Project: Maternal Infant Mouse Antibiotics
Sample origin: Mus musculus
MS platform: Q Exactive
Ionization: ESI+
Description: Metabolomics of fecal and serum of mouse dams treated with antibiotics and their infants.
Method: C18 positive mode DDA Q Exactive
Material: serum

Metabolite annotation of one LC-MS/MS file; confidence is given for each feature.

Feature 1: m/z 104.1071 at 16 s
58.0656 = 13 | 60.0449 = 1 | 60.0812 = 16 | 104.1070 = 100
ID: Composition C5H14NO+; not identified further. Class: Organonitrogen compounds. Confidence 1.00.
Peak formulas, by exact mass: 58.0656: C3H8N+ loss of C2H6O; 60.0812: C3H10N+ loss of C2H4O; 104.1070: C5H14NO+ (precursor)

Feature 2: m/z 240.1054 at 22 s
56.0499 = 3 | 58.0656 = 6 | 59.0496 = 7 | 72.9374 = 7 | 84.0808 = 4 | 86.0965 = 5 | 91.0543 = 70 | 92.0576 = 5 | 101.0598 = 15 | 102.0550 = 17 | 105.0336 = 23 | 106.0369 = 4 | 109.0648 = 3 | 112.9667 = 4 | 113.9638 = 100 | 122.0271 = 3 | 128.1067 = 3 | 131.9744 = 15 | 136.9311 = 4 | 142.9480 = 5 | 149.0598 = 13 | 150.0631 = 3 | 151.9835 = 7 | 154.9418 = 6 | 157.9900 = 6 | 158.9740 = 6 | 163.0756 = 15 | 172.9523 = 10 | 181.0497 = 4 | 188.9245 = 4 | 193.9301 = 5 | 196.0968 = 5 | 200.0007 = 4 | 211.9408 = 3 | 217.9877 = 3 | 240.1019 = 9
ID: C12H18NO2S+; most likely C12H17NO2S as [M+H]+. No structure assigned. Class: Carboxylic acids and derivatives. Confidence 0.95.
Peak formulas, by exact mass: 58.0656: C3H8N+; 59.0496: C3H7O+; 86.0965: C5H12N+; 91.0543: C7H7+; 101.0598: C5H9O2+; 102.0550: C4H8NO2+; 105.0336: C7H5O+; 113.9638: C3NO2S+; 149.0598: C9H9O2+ loss of C3H9NS; 163.0756: C10H11O2+ loss of C2H7NS

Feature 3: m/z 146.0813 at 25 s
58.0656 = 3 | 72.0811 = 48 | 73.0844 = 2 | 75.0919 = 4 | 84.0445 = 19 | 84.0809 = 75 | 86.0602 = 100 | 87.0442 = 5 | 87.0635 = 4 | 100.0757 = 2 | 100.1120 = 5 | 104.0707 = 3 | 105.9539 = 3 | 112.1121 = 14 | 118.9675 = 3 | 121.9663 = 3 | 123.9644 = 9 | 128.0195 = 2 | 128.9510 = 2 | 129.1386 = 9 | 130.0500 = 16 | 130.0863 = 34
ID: C6H12NO3+; most likely C6H11NO3 as [M+H]+. No structure assigned. Confidence 0.85.
Peak formulas, by exact mass: 72.0811: C4H10N+ loss of C2H2O3; 84.0445: C4H6NO+ loss of C2H6O2; 84.0809: C5H10N+ loss of CH2O3; 86.0602: C4H8NO+ loss of C2H4O2; 87.0442: C4H7O2+ loss of C2H5NO; 130.0500: C5H8NO3+ loss of CH4

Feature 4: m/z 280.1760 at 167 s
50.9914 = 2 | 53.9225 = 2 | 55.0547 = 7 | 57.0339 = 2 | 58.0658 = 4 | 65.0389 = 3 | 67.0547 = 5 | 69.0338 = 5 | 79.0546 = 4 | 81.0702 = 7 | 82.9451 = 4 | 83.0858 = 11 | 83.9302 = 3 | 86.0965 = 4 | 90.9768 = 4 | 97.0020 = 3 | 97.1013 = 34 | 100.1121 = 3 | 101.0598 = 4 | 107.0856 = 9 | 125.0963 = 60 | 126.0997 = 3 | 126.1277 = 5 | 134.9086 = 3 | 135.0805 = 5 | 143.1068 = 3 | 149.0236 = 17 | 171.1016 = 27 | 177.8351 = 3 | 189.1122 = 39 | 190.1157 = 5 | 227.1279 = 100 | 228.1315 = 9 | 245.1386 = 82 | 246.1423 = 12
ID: Composition C12H26NO6+; not identified further. Confidence 1.00.
Peak formulas, by exact mass: 55.0547: C4H7+; 67.0547: C5H7+; 69.0338: C4H5O+; 79.0546: C6H7+; 81.0702: C6H9+; 83.0858: C6H11+; 97.1013: C7H13+; 107.0856: C8H11+; 125.0963: C8H13O+; 135.0805: C9H11O+; 171.1016: C9H15O3+; 189.1122: C9H17O4+ loss of C3H9NO2; 227.1279: C12H19O4+ loss of 2 H2O + NH3; 245.1386: C12H21O5+ loss of H2O + NH3

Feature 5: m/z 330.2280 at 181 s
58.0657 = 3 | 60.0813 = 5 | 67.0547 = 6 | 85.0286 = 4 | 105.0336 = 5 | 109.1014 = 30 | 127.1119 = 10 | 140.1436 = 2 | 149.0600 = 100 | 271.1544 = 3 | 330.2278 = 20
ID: Ion formula probably C17H32NO5+. Confidence 0.76.
Peak formulas, by exact mass: 60.0813: C3H10N+; 67.0547: C5H7+; 105.0336: C7H5O+; 109.1014: C8H13+; 127.1119: C8H15O+; 149.0600: C9H9O2+; 330.2278: C17H32NO5+ (precursor)

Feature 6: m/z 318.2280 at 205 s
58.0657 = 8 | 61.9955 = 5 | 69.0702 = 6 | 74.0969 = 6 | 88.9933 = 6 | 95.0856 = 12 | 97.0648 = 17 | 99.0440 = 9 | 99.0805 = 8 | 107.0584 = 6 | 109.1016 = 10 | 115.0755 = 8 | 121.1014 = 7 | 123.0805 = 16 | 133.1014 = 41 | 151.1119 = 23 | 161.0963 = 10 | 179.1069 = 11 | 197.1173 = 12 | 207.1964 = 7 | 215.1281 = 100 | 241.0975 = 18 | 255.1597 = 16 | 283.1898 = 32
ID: C16H32NO5+; most likely C16H28O5 as [M+NH4]+. No structure assigned. Confidence 0.91.
Peak formulas, by exact mass: 69.0702: C5H9+; 95.0856: C7H11+; 97.0648: C6H9O+; 99.0440: C5H7O2+; 99.0805: C6H11O+; 109.1016: C8H13+; 115.0755: C6H11O2+; 121.1014: C9H13+; 123.0805: C8H11O+; 133.1014: C10H13+; 151.1119: C10H15O+; 161.0963: C11H13O+; 215.1281: C11H19O4+; 255.1597: C14H23O4+ loss of C2H9NO; 283.1898: C16H27O4+ loss of H2O + NH3

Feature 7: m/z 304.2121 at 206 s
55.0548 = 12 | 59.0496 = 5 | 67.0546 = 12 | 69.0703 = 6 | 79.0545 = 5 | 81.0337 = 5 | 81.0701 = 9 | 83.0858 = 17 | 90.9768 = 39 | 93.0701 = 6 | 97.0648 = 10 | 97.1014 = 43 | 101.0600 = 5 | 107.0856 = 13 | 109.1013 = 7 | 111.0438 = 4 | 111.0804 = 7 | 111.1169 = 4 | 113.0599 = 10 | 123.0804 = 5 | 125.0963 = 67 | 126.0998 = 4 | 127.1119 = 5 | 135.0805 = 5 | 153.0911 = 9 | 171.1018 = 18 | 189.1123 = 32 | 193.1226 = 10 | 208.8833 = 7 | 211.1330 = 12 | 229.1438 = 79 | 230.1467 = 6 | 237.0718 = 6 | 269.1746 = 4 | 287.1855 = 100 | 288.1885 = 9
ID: Composition C15H30NO5+; not identified further. Confidence 0.94.
Peak formulas, by exact mass: 55.0548: C4H7+; 59.0496: C3H7O+; 67.0546: C5H7+; 69.0703: C5H9+; 79.0545: C6H7+; 81.0337: C5H5O+; 81.0701: C6H9+; 83.0858: C6H11+; 93.0701: C7H9+; 97.0648: C6H9O+; 97.1014: C7H13+; 101.0600: C5H9O2+; 107.0856: C8H11+; 109.1013: C8H13+; 111.0804: C7H11O+; 111.1169: C8H15+; 113.0599: C6H9O2+; 123.0804: C8H11O+; 125.0963: C8H13O+; 127.1119: C8H15O+; 135.0805: C9H11O+; 153.0911: C9H13O2+; 171.1018: C9H15O3+; 189.1123: C9H17O4+; 193.1226: C12H17O2+; 211.1330: C12H19O3+ loss of C3H11NO2; 229.1438: C12H21O4+ loss of C3H9NO; 287.1855: C15H27O5+ loss of NH3

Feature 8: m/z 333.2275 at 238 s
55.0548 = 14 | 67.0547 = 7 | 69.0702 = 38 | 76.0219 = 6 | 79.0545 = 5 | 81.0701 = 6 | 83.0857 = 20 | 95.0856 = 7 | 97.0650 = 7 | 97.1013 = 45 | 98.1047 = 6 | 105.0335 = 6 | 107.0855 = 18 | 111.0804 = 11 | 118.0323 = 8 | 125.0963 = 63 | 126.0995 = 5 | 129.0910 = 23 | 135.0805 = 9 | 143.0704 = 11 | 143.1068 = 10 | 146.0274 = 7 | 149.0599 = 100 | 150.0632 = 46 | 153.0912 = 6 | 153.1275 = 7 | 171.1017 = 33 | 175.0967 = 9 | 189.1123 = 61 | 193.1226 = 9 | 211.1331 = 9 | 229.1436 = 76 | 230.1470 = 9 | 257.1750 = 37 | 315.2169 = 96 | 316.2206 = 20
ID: C17H33O6+; most likely C17H32O6 as [M+H]+. No structure assigned. Class: Fatty Acyls. Confidence 0.95.
Peak formulas, by exact mass: 55.0548: C4H7+; 67.0547: C5H7+; 69.0702: C5H9+; 79.0545: C6H7+; 81.0701: C6H9+; 83.0857: C6H11+; 95.0856: C7H11+; 97.0650: C6H9O+; 97.1013: C7H13+; 105.0335: C7H5O+; 107.0855: C8H11+; 111.0804: C7H11O+; 125.0963: C8H13O+; 129.0910: C7H13O2+; 135.0805: C9H11O+; 143.0704: C7H11O3+; 143.1068: C8H15O2+; 149.0599: C9H9O2+; 153.0912: C9H13O2+; 153.1275: C10H17O+; 171.1017: C9H15O3+; 175.0967: C8H15O4+; 189.1123: C9H17O4+; 229.1436: C12H21O4+; 257.1750: C14H25O4+ loss of C3H8O2; 315.2169: C17H31O5+ loss of H2O

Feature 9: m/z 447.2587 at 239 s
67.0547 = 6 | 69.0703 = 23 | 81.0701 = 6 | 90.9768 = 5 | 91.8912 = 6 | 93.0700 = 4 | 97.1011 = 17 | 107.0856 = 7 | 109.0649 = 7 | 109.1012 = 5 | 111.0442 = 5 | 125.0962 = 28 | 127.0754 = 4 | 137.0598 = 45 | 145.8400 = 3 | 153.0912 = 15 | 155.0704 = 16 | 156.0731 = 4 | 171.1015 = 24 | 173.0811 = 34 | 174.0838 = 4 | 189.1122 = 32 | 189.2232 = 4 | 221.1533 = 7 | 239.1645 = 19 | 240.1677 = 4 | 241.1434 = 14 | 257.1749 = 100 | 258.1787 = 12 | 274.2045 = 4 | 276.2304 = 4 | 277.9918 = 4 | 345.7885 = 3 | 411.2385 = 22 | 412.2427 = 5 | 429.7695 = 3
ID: C22H39O9+; most likely C22H38O9 as [M+H]+. No structure assigned. Confidence 0.93.
Peak formulas, by exact mass: 67.0547: C5H7+; 69.0703: C5H9+; 81.0701: C6H9+; 93.0700: C7H9+; 97.1011: C7H13+; 107.0856: C8H11+; 109.0649: C7H9O+; 109.1012: C8H13+; 111.0442: C6H7O2+; 125.0962: C8H13O+; 127.0754: C7H11O2+; 137.0598: C8H9O2+; 153.0912: C9H13O2+; 155.0704: C8H11O3+; 171.1015: C9H15O3+; 173.0811: C8H13O4+; 189.1122: C9H17O4+; 221.1533: C14H21O2+; 239.1645: C14H23O3+; 241.1434: C13H21O4+; 257.1749: C14H25O4+; 411.2385: C22H35O7+ loss of 2 H2O

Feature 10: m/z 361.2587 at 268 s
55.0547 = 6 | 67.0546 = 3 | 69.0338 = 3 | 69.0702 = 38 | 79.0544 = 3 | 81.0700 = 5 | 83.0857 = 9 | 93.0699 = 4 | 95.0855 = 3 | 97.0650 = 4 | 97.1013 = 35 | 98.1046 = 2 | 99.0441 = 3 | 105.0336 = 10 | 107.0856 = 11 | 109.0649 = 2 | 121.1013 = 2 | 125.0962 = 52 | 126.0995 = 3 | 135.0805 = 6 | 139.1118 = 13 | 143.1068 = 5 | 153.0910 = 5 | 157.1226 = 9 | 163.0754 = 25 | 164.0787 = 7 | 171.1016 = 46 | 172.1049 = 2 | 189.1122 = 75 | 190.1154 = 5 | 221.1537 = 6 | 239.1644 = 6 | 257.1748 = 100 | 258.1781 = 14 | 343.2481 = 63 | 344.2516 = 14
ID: C19H37O6+; most likely C19H36O6 as [M+H]+. No structure assigned. Class: Fatty Acyls. Confidence 0.98.
Peak formulas, by exact mass: 55.0547: C4H7+; 69.0702: C5H9+; 81.0700: C6H9+; 83.0857: C6H11+; 93.0699: C7H9+; 97.1013: C7H13+; 105.0336: C7H5O+; 107.0856: C8H11+; 125.0962: C8H13O+; 135.0805: C9H11O+; 139.1118: C9H15O+; 143.1068: C8H15O2+; 153.0910: C9H13O2+; 157.1226: C9H17O2+; 163.0754: C10H11O2+; 171.1016: C9H15O3+; 189.1122: C9H17O4+; 257.1748: C14H25O4+; 343.2481: C19H35O5+ loss of H2O
Chance of each structure for C19H36O6 [M+H]+: 0.08 CC(C)(CO)COC(=O)CCCCCCCC(=O)OCC(C)(C)CO (in silico); 0.07 bis(5-hydroxypentyl) nonanedioate, O=C(CCCCCCCC(=O)OCCCCCO)OCCCCCO; 0.85 something else

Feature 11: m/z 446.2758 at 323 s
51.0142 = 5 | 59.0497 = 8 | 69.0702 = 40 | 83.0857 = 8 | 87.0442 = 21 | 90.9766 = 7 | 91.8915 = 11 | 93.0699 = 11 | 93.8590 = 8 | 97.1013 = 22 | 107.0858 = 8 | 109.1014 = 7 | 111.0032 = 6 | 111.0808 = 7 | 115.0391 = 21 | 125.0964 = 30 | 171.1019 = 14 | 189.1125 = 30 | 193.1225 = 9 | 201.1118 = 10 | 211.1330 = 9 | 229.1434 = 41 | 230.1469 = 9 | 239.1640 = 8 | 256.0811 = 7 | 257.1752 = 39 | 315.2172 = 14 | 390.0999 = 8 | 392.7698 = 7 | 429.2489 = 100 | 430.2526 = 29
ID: C22H40NO8+; most likely C22H36O8 as [M+NH4]+. No structure assigned. Confidence 0.95.
Peak formulas, by exact mass: 59.0497: C3H7O+; 69.0702: C5H9+; 83.0857: C6H11+; 87.0442: C4H7O2+; 93.0699: C7H9+; 97.1013: C7H13+; 107.0858: C8H11+; 109.1014: C8H13+; 111.0808: C7H11O+; 115.0391: C5H7O3+; 125.0964: C8H13O+; 171.1019: C9H15O3+; 189.1125: C9H17O4+; 193.1225: C12H17O2+; 201.1118: C10H17O4+; 211.1330: C12H19O3+; 229.1434: C12H21O4+; 239.1640: C14H23O3+; 257.1752: C14H25O4+; 315.2172: C17H31O5+; 429.2489: C22H37O8+ loss of NH3

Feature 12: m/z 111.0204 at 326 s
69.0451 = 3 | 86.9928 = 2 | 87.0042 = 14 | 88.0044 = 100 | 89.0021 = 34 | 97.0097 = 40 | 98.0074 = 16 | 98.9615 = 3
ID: Unassigned.

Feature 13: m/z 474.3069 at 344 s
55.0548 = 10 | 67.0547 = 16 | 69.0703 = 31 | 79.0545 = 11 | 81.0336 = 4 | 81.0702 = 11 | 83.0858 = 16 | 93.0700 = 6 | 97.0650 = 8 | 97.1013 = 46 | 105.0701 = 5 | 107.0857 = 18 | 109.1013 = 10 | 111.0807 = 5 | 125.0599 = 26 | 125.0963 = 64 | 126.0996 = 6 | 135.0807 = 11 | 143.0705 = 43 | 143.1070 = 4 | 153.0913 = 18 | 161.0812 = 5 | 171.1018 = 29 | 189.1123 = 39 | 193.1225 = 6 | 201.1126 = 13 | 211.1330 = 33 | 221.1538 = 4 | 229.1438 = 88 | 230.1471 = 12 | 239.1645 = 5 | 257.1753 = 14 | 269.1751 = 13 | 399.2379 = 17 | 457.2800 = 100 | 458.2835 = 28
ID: Composition C24H44NO8+; not identified further. Confidence 0.98.
Peak formulas, by exact mass: 55.0548: C4H7+; 67.0547: C5H7+; 69.0703: C5H9+; 79.0545: C6H7+; 81.0336: C5H5O+; 81.0702: C6H9+; 83.0858: C6H11+; 93.0700: C7H9+; 97.0650: C6H9O+; 97.1013: C7H13+; 105.0701: C8H9+; 107.0857: C8H11+; 109.1013: C8H13+; 111.0807: C7H11O+; 125.0599: C7H9O2+; 125.0963: C8H13O+; 135.0807: C9H11O+; 143.0705: C7H11O3+; 143.1070: C8H15O2+; 153.0913: C9H13O2+; 161.0812: C7H13O4+; 171.1018: C9H15O3+; 189.1123: C9H17O4+; 193.1225: C12H17O2+; 201.1126: C10H17O4+; 211.1330: C12H19O3+; 221.1538: C14H21O2+; 229.1438: C12H21O4+; 239.1645: C14H23O3+; 257.1753: C14H25O4+; 269.1751: C15H25O4+; 399.2379: C21H35O7+ loss of C3H9NO; 457.2800: C24H41O8+ loss of NH3

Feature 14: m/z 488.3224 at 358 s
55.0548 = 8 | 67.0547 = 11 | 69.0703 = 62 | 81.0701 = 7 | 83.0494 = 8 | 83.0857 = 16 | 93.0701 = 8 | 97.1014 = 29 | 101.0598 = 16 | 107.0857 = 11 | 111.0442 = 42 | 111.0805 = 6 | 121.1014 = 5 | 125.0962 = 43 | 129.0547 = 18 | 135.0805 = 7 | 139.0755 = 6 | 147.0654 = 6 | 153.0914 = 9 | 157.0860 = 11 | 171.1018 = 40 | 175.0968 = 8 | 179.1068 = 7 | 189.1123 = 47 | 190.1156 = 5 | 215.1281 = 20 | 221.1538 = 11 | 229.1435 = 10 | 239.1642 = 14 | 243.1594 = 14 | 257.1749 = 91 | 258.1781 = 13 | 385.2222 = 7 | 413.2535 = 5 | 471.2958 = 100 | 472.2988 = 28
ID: C25H46NO8+; most likely C25H42O8 as [M+NH4]+. No structure assigned. Confidence 0.94.
Peak formulas, by exact mass: 55.0548: C4H7+; 67.0547: C5H7+; 69.0703: C5H9+; 81.0701: C6H9+; 83.0494: C5H7O+; 83.0857: C6H11+; 93.0701: C7H9+; 97.1014: C7H13+; 101.0598: C5H9O2+; 107.0857: C8H11+; 111.0442: C6H7O2+; 111.0805: C7H11O+; 121.1014: C9H13+; 125.0962: C8H13O+; 129.0547: C6H9O3+; 135.0805: C9H11O+; 139.0755: C8H11O2+; 147.0654: C6H11O4+; 153.0914: C9H13O2+; 157.0860: C8H13O3+; 171.1018: C9H15O3+; 175.0968: C8H15O4+; 179.1068: C11H15O2+; 189.1123: C9H17O4+; 215.1281: C11H19O4+; 221.1538: C14H21O2+; 229.1435: C12H21O4+; 239.1642: C14H23O3+; 243.1594: C13H23O4+; 257.1749: C14H25O4+; 385.2222: C20H33O7+; 413.2535: C22H37O7+ loss of C3H9NO; 471.2958: C25H43O8+ loss of NH3
Chance of each structure for C25H42O8 [M+NH4]+: 0.10 CC1(C)COC(=O)CCCCCCCC(=O)OCC(C)(C)COC(=O)CCCCC(=O)OC1 (in silico); 0.90 something else

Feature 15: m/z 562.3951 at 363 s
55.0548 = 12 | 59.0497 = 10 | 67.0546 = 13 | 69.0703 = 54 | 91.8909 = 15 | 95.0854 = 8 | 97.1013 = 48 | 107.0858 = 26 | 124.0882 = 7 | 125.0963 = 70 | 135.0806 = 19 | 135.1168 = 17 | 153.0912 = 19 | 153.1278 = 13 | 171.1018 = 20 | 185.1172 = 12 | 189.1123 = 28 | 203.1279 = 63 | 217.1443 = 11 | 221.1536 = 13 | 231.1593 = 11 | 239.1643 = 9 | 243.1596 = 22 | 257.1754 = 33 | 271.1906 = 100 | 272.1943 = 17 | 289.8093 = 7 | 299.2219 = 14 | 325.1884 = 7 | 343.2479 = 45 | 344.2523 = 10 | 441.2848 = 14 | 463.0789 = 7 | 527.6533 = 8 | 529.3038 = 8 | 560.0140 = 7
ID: C29H56NO9+; most likely C29H52O9 as [M+NH4]+. No structure assigned. Class: Fatty Acyls. Confidence 0.95.
Peak formulas, by exact mass: 55.0548: C4H7+; 59.0497: C3H7O+; 67.0546: C5H7+; 69.0703: C5H9+; 95.0854: C7H11+; 97.1013: C7H13+; 107.0858: C8H11+; 125.0963: C8H13O+; 135.0806: C9H11O+; 135.1168: C10H15+; 153.0912: C9H13O2+; 153.1278: C10H17O+; 171.1018: C9H15O3+; 185.1172: C10H17O3+; 189.1123: C9H17O4+; 203.1279: C10H19O4+; 217.1443: C11H21O4+; 221.1536: C14H21O2+; 231.1593: C12H23O4+; 239.1643: C14H23O3+; 243.1596: C13H23O4+; 257.1754: C14H25O4+; 271.1906: C15H27O4+; 299.2219: C17H31O4+; 343.2479: C19H35O5+

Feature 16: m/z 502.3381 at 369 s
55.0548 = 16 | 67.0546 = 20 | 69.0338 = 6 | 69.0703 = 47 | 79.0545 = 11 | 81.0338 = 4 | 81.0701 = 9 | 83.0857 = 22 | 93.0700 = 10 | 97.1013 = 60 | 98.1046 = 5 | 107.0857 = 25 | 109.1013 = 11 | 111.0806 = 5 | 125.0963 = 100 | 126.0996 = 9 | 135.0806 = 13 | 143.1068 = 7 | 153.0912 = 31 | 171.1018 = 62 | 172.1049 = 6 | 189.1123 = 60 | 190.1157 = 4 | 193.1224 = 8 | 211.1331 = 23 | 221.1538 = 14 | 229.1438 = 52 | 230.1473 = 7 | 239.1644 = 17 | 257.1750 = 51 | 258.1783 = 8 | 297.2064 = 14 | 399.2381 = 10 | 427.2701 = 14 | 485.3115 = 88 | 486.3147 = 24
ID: C26H48NO8+; most likely C26H44O8 as [M+NH4]+. No structure assigned. Confidence 0.90.
Peak formulas, by exact mass: 55.0548: C4H7+; 67.0546: C5H7+; 69.0338: C4H5O+; 69.0703: C5H9+; 79.0545: C6H7+; 81.0338: C5H5O+; 81.0701: C6H9+; 83.0857: C6H11+; 93.0700: C7H9+; 97.1013: C7H13+; 107.0857: C8H11+; 109.1013: C8H13+; 111.0806: C7H11O+; 125.0963: C8H13O+; 135.0806: C9H11O+; 143.1068: C8H15O2+; 153.0912: C9H13O2+; 171.1018: C9H15O3+; 189.1123: C9H17O4+; 193.1224: C12H17O2+; 211.1331: C12H19O3+; 221.1538: C14H21O2+; 229.1438: C12H21O4+; 239.1644: C14H23O3+; 257.1750: C14H25O4+; 297.2064: C17H29O4+; 399.2381: C21H35O7+; 427.2701: C23H39O7+ loss of C3H9NO; 485.3115: C26H45O8+ loss of NH3

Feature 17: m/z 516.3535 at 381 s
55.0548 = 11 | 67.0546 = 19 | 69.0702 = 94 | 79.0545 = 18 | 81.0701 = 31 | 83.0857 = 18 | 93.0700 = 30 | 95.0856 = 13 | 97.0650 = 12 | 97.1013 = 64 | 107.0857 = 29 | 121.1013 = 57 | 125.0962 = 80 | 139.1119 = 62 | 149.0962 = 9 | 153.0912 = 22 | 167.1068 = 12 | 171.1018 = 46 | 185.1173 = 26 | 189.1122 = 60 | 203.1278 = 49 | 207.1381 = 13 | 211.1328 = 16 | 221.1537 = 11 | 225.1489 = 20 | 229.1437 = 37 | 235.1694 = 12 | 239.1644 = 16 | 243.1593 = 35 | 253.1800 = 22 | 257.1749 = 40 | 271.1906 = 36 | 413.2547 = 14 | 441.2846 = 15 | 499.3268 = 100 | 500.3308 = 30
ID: Ion formula probably C27H50NO8+. Confidence 0.56.
Peak formulas, by exact mass: 55.0548: C4H7+; 67.0546: C5H7+; 69.0702: C5H9+; 79.0545: C6H7+; 81.0701: C6H9+; 83.0857: C6H11+; 93.0700: C7H9+; 95.0856: C7H11+; 97.0650: C6H9O+; 97.1013: C7H13+; 107.0857: C8H11+; 121.1013: C9H13+; 125.0962: C8H13O+; 139.1119: C9H15O+; 149.0962: C10H13O+; 153.0912: C9H13O2+; 167.1068: C10H15O2+; 171.1018: C9H15O3+; 185.1173: C10H17O3+; 189.1122: C9H17O4+; 203.1278: C10H19O4+; 207.1381: C13H19O2+; 211.1328: C12H19O3+; 221.1537: C14H21O2+; 225.1489: C13H21O3+; 229.1437: C12H21O4+; 235.1694: C15H23O2+; 239.1644: C14H23O3+; 243.1593: C13H23O4+; 253.1800: C15H25O3+; 257.1749: C14H25O4+; 271.1906: C15H27O4+; 413.2547: C22H37O7+; 441.2846: C24H41O7+ loss of C3H9NO; 499.3268: C27H47O8+ loss of NH3

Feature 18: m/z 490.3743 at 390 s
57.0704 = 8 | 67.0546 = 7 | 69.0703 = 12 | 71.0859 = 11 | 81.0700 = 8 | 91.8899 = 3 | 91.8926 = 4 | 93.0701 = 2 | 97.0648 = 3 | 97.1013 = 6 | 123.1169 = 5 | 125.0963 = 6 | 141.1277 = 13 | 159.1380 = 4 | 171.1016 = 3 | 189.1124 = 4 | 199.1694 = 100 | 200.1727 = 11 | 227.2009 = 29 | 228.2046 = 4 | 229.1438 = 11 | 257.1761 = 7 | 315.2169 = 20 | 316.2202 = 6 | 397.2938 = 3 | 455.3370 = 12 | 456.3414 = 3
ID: C26H52NO7+; most likely C26H48O7 as [M+NH4]+. No structure assigned. Confidence 0.92.
Peak formulas, by exact mass: 57.0704: C4H9+; 67.0546: C5H7+; 69.0703: C5H9+; 71.0859: C5H11+; 81.0700: C6H9+; 97.1013: C7H13+; 123.1169: C9H15+; 125.0963: C8H13O+; 141.1277: C9H17O+; 189.1124: C9H17O4+; 199.1694: C12H23O2+; 227.2009: C14H27O2+; 229.1438: C12H21O4+; 315.2169: C17H31O5+; 455.3370: C26H47O6+ loss of H2O + NH3
